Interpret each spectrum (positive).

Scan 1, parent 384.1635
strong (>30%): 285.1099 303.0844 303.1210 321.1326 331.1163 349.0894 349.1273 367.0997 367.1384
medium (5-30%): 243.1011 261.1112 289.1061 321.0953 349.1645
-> Fragment formulas: 367.1384 C18H23O8+, 349.1273 C18H21O7+, 331.1163 C18H19O6+, 321.1326 C17H21O6+, 303.1210 C17H19O5+, 303.0844 C16H15O6+. Ion C18H26NO8+, likely [M+NH4]+ of C18H22O8; structure open. (p = 0.98). RT = 3.5 min

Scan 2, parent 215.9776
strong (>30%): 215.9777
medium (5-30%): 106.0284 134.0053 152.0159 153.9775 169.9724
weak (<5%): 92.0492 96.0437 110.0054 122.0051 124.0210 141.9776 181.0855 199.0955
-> Fragment formulas: 169.9724 C6H4NOS2+, 152.0159 C7H6NOS+, 134.0053 C7H4NS+. [M+H]+ of 2-Benzothiazolesulfonic acid (C7H5NO3S2); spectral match. O=S(=O)(O)c1nc2ccccc2s1 No standard was run, so an isomer is possible. Compound class: Organoheterocyclic compounds / Benzothiazoles. RT = 3.6 min

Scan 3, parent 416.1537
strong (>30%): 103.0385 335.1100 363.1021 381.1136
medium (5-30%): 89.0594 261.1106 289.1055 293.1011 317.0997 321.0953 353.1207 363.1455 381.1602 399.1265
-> Peaks explained: 353.1207 C17H21O8+, 335.1100 C17H19O7+, 103.0385 C4H7O3+. Ion C18H26NO10+, likely [M+NH4]+ of C18H22O10; structure open. (p = 0.93). RT = 3.8 min

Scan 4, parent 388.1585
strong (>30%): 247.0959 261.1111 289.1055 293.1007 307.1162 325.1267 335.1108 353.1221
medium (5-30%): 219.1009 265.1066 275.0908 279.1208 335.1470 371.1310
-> Peaks explained: 353.1221 C17H21O8+, 335.1108 C17H19O7+. Ion C17H26NO9+, likely [M+NH4]+ of C17H22O9; structure open. Class: Prenol lipids. (p = 0.95). RT = 3.8 min

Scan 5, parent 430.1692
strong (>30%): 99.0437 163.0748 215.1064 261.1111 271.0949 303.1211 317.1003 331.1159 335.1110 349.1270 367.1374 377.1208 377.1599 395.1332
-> Ion C19H28NO10+, likely [M+NH4]+ of C19H24O10; structure open. (p = 0.92). RT = 4.0 min

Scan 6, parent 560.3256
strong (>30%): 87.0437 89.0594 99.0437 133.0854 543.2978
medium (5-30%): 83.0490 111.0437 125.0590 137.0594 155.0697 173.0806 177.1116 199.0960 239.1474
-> Main product ions: 543.2978 C24H47O13+, 133.0854 C6H13O3+, 111.0437 C6H7O2+, 99.0437 C5H7O2+, 89.0594 C4H9O2+, 87.0437 C4H7O2+. Ion C24H50NO13+, likely [M+NH4]+ of C24H46O13; structure open. (p = 0.96). RT = 4.2 min

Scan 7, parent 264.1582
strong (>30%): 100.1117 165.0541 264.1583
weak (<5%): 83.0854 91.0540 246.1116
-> Fragments: 165.0541 C9H9O3+, 100.1117 C6H14N+, 83.0854 C6H11+. The ion is C15H22NO3+. (p = 1.00). RT = 4.3 min

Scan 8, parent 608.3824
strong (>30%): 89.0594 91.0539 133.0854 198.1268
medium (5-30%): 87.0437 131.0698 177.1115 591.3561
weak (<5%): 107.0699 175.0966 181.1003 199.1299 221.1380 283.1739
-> Main product ions: 198.1268 C14H16N+, 133.0854 C6H13O3+, 91.0539 C7H7+, 89.0594 C4H9O2+. The ion is C26H58NO14+. Class: Organooxygen compounds. (p = 0.99). RT = 4.6 min

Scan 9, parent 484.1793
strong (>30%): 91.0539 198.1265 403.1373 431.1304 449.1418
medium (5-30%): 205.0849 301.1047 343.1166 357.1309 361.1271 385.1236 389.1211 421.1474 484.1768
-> The ion is C22H30NO11+. (p = 0.90). RT = 4.6 min

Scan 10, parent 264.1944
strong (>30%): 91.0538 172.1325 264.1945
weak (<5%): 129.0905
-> Main product ions: 172.1325 C9H18NO2+, 91.0538 C7H7+. Ion C16H26NO2+, likely [M]+ of C16H26NO2; structure open. (p = 0.93). RT = 4.8 min.
Candidates, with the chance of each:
COC(=O)CCCCC[N+](C)(C)Cc1ccccc1 as [M]+ (in silico) 21%
methyl 6-[benzyl(ethyl)amino]hexanoate, CCN(CCCCCC(=O)OC)Cc1ccccc1 as [M+H]+ 9%
other 70%

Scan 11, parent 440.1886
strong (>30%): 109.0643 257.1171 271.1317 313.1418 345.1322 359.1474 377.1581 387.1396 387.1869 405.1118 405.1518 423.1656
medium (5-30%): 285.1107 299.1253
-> Fragments: 405.1518 C21H25O8+, 377.1581 C20H25O7+, 359.1474 C20H23O6+. The ion is C21H30NO9+. (p = 0.99). RT = 4.9 min

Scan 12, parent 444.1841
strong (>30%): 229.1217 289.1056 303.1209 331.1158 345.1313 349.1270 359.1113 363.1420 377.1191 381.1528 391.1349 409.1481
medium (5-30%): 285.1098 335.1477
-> Fragments: 409.1481 C20H25O9+, 363.1420 C19H23O7+. Ion C20H30NO10+, likely [M+NH4]+ of C20H26O10; structure open. (p = 0.94). RT = 4.9 min

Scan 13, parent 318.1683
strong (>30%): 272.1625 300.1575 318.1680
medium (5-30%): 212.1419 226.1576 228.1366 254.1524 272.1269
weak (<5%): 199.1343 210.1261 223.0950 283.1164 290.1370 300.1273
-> Peaks explained: 300.1575 C18H22NO3+, 272.1625 C17H22NO2+. The ion is C18H24NO4+. (p = 1.00). RT = 5.2 min

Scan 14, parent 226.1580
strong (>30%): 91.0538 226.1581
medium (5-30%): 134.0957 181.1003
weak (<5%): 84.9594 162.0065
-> Peaks explained: 181.1003 C14H13+, 134.0957 C9H12N+, 91.0538 C7H7+. The ion is C16H20N+. Class: Benzene and substituted derivatives. (p = 1.00). RT = 5.3 min

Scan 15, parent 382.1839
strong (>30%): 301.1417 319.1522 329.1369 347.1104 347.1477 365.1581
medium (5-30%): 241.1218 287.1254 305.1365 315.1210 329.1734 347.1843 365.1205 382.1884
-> Fragments: 365.1581 C19H25O7+, 347.1477 C19H23O6+, 301.1417 C18H21O4+. Ion C19H28NO7+, likely [M+NH4]+ of C19H24O7; structure open. (p = 0.95). RT = 5.3 min

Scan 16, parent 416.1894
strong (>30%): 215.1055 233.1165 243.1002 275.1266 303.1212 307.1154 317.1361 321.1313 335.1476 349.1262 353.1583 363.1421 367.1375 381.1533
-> Fragment formulas: 381.1533 C19H25O8+, 363.1421 C19H23O7+, 349.1262 C18H21O7+, 335.1476 C18H23O6+, 321.1313 C17H21O6+, 275.1266 C16H19O4+. Ion C19H30NO9+, likely [M+NH4]+ of C19H26O9; structure open. (p = 0.95). RT = 5.4 min

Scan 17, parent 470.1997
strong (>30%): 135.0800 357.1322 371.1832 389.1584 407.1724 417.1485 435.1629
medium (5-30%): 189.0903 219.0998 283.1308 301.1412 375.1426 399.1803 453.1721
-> Main product ions: 435.1629 C22H27O9+, 389.1584 C21H25O7+, 357.1322 C20H21O6+, 135.0800 C9H11O+. Ion C22H32NO10+, likely [M+NH4]+ of C22H28O10; structure open. (p = 0.93). RT = 5.4 min

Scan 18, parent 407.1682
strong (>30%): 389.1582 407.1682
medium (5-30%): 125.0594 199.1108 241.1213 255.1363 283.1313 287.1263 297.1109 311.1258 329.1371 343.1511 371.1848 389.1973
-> Fragment formulas: 389.1582 C21H25O7+, 329.1371 C19H21O5+, 297.1109 C18H17O4+, 241.1213 C16H17O2+. The ion is C21H27O8+. (p = 0.99). RT = 5.6 min

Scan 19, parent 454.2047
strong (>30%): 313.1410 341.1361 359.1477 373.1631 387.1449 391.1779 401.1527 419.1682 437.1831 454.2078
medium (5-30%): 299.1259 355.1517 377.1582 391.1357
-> Fragment formulas: 419.1682 C22H27O8+, 373.1631 C21H25O6+. Ion C22H32NO9+, likely [M+NH4]+ of C22H28O9; structure open. (p = 0.95). RT = 5.7 min

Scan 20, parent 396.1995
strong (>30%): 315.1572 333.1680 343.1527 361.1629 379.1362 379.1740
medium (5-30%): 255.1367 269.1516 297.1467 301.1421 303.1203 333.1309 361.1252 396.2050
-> Main product ions: 379.1740 C20H27O7+, 361.1629 C20H25O6+, 333.1680 C19H25O5+, 315.1572 C19H23O4+. Ion C20H30NO7+, likely [M+NH4]+ of C20H26O7; structure open. (p = 0.95). RT = 5.8 min

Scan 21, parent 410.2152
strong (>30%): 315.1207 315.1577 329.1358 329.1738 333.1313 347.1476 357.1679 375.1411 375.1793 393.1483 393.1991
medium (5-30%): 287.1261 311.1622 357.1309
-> Peaks explained: 375.1793 C21H27O6+, 357.1679 C21H25O5+, 347.1476 C19H23O6+. Ion C21H32NO7+, likely [M+NH4]+ of C21H28O7; structure open. (p = 0.94). RT = 5.8 min

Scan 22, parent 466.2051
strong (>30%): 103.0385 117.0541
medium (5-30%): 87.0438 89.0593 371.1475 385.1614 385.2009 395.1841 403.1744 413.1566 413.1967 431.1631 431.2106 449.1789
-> Fragment formulas: 117.0541 C5H9O3+, 103.0385 C4H7O3+. Ion C23H32NO9+, likely [M+NH4]+ of C23H28O9; structure open. (p = 0.95). RT = 5.9 min

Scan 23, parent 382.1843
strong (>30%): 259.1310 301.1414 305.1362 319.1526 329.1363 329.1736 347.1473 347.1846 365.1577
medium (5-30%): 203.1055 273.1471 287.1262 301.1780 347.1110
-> Main product ions: 365.1577 C19H25O7+, 347.1473 C19H23O6+, 329.1363 C19H21O5+, 319.1526 C18H23O5+, 305.1362 C17H21O5+, 301.1414 C18H21O4+. Ion C19H28NO7+, likely [M+NH4]+ of C19H24O7; structure open. (p = 0.95). RT = 6.1 min

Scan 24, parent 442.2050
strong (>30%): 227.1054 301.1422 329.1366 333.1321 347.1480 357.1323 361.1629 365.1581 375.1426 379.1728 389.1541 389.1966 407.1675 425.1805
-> Assigned ions: 407.1675 C21H27O8+, 375.1426 C20H23O7+, 347.1480 C19H23O6+. Ion C21H32NO9+, likely [M+NH4]+ of C21H28O9; structure open. (p = 0.96). RT = 6.3 min

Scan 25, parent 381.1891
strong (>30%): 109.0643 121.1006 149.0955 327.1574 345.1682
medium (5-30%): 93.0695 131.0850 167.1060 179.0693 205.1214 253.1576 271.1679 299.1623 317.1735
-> Fragments: 345.1682 C20H25O5+, 327.1574 C20H23O4+, 179.0693 C10H11O3+, 149.0955 C10H13O+, 121.1006 C9H13+, 109.0643 C7H9O+. Ion C20H29O7+, likely [M+H]+ of C20H28O7; structure open. (p = 0.84). RT = 6.5 min

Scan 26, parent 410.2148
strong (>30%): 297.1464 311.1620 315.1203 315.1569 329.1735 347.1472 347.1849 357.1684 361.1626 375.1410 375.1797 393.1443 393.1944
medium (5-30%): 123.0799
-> Peaks explained: 375.1797 C21H27O6+, 357.1684 C21H25O5+. Ion C21H32NO7+, likely [M+NH4]+ of C21H28O7; structure open. (p = 0.96). RT = 6.5 min

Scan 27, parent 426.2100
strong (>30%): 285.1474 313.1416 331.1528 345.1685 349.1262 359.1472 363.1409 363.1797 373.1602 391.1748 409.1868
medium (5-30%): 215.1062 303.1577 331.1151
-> Main product ions: 391.1748 C21H27O7+, 363.1797 C20H27O6+, 345.1685 C20H25O5+. Ion C21H32NO8+, likely [M+NH4]+ of C21H28O8; structure open. (p = 0.92). RT = 6.6 min

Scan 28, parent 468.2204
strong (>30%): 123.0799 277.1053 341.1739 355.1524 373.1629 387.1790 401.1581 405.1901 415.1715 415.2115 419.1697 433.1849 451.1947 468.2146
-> Fragments: 433.1849 C23H29O8+, 373.1629 C21H25O6+, 355.1524 C21H23O5+. Ion C23H34NO9+, likely [M+NH4]+ of C23H30O9; structure open. (p = 0.90). RT = 6.6 min

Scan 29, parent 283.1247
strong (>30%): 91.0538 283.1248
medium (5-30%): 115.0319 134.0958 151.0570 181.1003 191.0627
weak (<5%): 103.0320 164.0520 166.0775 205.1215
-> Assigned ions: 191.0627 C10H11N2S+, 181.1003 C14H13+, 115.0319 C4H7N2S+, 91.0538 C7H7+. The ion is C17H19N2S+. Class: Benzene and substituted derivatives. (p = 0.98). RT = 6.6 min

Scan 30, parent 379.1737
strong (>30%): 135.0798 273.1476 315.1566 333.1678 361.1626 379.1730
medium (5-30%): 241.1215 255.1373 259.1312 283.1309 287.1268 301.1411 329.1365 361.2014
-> Main product ions: 361.1626 C20H25O6+, 333.1678 C19H25O5+, 273.1476 C17H21O3+, 135.0798 C9H11O+. Ion C20H27O7+, likely [M+H]+ of C20H26O7; structure open. (p = 0.91). RT = 6.7 min

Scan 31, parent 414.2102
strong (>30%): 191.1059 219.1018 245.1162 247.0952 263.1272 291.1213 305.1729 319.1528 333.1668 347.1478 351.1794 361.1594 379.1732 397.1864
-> Main product ions: 379.1732 C20H27O7+, 351.1794 C19H27O6+. Ion C20H32NO8+, likely [M+NH4]+ of C20H28O8; structure open. (p = 0.99). RT = 6.8 min

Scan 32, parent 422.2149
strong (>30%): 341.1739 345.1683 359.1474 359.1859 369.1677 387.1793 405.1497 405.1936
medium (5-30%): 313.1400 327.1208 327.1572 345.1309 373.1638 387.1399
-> Ion C22H32NO7+, likely [M+NH4]+ of C22H28O7; structure open. (p = 0.93). RT = 6.9 min

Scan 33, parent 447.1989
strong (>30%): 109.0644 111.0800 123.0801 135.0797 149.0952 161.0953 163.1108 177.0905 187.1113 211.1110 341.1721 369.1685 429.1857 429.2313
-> Peaks explained: 161.0953 C11H13O+, 123.0801 C8H11O+. Ion C24H31O8+, likely [M+H]+ of C24H30O8; structure open. (p = 0.77). RT = 7.1 min

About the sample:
Source given for the study: environmental samples
Acquired on: Q Exactive
Study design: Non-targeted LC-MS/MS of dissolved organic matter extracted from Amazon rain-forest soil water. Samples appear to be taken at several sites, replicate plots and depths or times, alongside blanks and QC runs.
This injection: material: soil dissolved organic matter; extract: solid phase extraction (PPL), methanol; setting: Amazon rain-forest soil; method: C18 reverse phase, positive mode, Q Exactive
Study: Soil DOM
Tags: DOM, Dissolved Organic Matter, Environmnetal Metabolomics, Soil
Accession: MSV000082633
